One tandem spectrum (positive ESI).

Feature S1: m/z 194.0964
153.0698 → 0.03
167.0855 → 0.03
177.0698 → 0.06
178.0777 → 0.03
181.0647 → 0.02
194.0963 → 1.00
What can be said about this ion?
The ion is C14H12N+. Estimated probability 1.00.
